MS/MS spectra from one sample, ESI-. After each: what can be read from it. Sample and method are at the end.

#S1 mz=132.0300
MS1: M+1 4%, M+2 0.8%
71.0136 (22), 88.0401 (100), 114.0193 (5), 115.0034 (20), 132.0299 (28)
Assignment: Composition C4H6NO4-; not identified further. Confidence 1.00. RT = 0.7 min CE 35.
Peak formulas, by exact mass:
- 71.0136 = C3H3O2- loss of CH3NO2
- 88.0401 = C3H6NO2- loss of CO2
- 114.0193 = C4H4NO3- loss of H2O
- 115.0034 = C4H3O4- loss of NH3
- 132.0299 = C4H6NO4- precursor

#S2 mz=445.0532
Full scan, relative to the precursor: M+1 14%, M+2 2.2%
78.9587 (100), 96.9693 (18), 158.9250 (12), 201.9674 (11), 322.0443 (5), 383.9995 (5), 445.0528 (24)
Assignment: Cdp-ethanolamine, C11H20N4O11P2, [M-H]-, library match (level 2). SMILES NCCOP(=O)(O)OP(=O)(O)OCC1OC(n2ccc(N)nc2=O)C(O)C1O. RT = 0.8 min CE 35.
Peak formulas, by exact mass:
- 78.9587 = O3P- metaphosphate
- 96.9693 = H2O4P- dihydrogen phosphate
- 201.9674 = C2H6NO6P2-
- 322.0443 = C9H13N3O8P- loss of C2H6NO3P
- 383.9995 = C9H12N3O10P2- loss of C2H7NO
- 445.0528 = C11H19N4O11P2- precursor

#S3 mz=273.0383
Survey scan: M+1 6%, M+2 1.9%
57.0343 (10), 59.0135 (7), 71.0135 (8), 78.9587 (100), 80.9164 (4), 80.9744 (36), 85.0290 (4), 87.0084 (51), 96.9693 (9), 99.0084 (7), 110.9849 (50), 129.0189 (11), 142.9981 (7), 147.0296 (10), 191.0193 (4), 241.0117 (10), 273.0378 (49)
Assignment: Ion C7H14O9P-, likely [M-H]- of C7H15O9P; structure open. Confidence 0.98. RT = 0.9 min CE 35.
Chance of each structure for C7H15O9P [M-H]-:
- 0.41 COP(=O)(O)OC1C(O)C(O)C(O)C(O)C1O
- 0.12 COP(=O)(O)OCC1OC(O)C(O)C(O)C1O
- 0.07 COP(=O)(O)OC1OC(CO)C(O)C(O)C1O
- 0.04 COC1OC(COP(=O)(O)O)C(O)C(O)C1O
- 0.36 other
Peak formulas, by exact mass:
- 57.0343 = C3H5O-
- 59.0135 = C2H3O2-
- 71.0135 = C3H3O2-
- 78.9587 = O3P- loss of C7H14O6
- 80.9744 = H2O3P- loss of C7H12O6
- 85.0290 = C4H5O2- loss of C3H9O7P
- 87.0084 = C3H3O3- loss of C4H11O6P
- 96.9693 = H2O4P- loss of C7H12O5
- 99.0084 = C4H3O3- loss of C3H11O6P
- 110.9849 = CH4O4P- loss of C6H10O5
- 129.0189 = C5H5O4- loss of C2H9O5P
- 142.9981 = C5H3O5- loss of C2H11O4P
- 147.0296 = C5H7O5- loss of C2H7O4P
- 241.0117 = C6H10O8P- loss of CH4O
- 273.0378 = C7H14O9P- precursor

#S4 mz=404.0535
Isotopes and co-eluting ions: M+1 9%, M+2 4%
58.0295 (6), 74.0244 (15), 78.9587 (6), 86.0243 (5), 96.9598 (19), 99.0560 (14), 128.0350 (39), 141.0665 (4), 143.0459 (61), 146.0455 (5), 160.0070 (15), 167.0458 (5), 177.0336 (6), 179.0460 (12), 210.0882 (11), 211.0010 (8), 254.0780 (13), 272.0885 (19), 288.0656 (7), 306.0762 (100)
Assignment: Level 4: C12H17N5O7P2 | [M-H]-. RT = 1.1 min CE 35.
Peak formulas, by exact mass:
- 58.0295 = C2H4NO-
- 74.0244 = C2H4NO2-
- 78.9587 = O3P-
- 86.0243 = C3H4NO2-
- 99.0560 = C4H7N2O-
- 128.0350 = C5H6NO3-
- 141.0665 = C6H9N2O2-
- 143.0459 = C5H7N2O3-
- 146.0455 = C5H8NO4-
- 167.0458 = C7H7N2O3-
- 179.0460 = C8H7N2O3-
- 210.0882 = C9H12N3O3- loss of C3H4N2O4P2
- 306.0762 = C12H13N5O3P- loss of H3PO4

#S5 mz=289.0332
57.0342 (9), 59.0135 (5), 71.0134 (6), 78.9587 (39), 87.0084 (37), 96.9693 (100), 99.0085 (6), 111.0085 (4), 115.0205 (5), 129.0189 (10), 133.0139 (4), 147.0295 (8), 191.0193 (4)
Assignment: Composition C7H14O10P-; not identified further. Class: Organooxygen compounds. Confidence 1.00. RT = 1.2 min CE 35.
Peak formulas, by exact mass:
- 57.0342 = C3H5O-
- 59.0135 = C2H3O2-
- 71.0134 = C3H3O2-
- 78.9587 = O3P-
- 87.0084 = C3H3O3-
- 96.9693 = H2O4P- loss of C7H12O6
- 99.0085 = C4H3O3- loss of C3H11O7P
- 111.0085 = C5H3O3- loss of C2H11O7P
- 129.0189 = C5H5O4- loss of C2H9O6P
- 133.0139 = C4H5O5- loss of C3H9O5P
- 147.0295 = C5H7O5- loss of C2H7O5P
- 191.0193 = C6H7O7- loss of CH7O3P

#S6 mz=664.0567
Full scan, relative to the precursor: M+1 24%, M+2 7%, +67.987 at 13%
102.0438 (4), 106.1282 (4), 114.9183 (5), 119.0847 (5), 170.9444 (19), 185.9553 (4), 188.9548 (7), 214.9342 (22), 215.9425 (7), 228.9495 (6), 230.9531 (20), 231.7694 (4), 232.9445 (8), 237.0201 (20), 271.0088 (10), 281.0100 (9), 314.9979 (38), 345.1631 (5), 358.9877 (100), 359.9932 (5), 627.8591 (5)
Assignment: No confident match or formula. RT = 3.3 min CE 35.

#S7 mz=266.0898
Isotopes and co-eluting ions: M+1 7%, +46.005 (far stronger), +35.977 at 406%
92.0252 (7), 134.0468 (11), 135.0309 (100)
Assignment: Ion C10H12N5O4-, likely [M-H]- of C10H13N5O4; structure open. Confidence 0.84. RT = 3.8 min CE 35.
Peak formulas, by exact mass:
- 92.0252 = C4H2N3- loss of C6H10N2O4
- 134.0468 = C5H4N5- loss of C5H8O4
- 135.0309 = C5H3N4O- loss of C5H9NO3

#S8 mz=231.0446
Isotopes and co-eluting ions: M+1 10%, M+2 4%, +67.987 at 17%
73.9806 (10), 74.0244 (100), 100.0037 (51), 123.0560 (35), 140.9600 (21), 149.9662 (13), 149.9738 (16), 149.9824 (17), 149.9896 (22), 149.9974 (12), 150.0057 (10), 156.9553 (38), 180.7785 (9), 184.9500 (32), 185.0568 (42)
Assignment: Ion C8H11N2O4S-, likely [M-H]- of C8H12N2O4S; structure open. Confidence 0.92. RT = 4.2 min CE 35.
Chance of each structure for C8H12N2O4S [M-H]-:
- 0.47 2-[(3-acetyl-1,3-thiazolidine-4-carbonyl)amino]acetic acid, CC(=O)N1CSCC1C(=O)NCC(=O)O
- 0.05 O=C(O)CNC(=O)CC(=O)C1CSCN1 (in silico)
- 0.48 other
Peak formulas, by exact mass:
- 74.0244 = C2H4NO2- loss of C6H7NO2S
- 100.0037 = C3H2NO3- loss of C5H9NOS
- 123.0560 = C6H7N2O- loss of C2H4O3S
- 185.0568 = C7H9N2O4- loss of CH2S

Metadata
Source: Homo sapiens
Instrument: Thermo Fusion Tribrid Orbitrap
Sample: clinical group: ulcerative colitis; treatment: before FMT-AID; material: colon biopsy; sample source: Biopsy; factor: Pre-FMT; chromatography: Reversed phase; ACQUITY UPLC CSH C18 (100 x 1 mm, 1.7 um)
Study: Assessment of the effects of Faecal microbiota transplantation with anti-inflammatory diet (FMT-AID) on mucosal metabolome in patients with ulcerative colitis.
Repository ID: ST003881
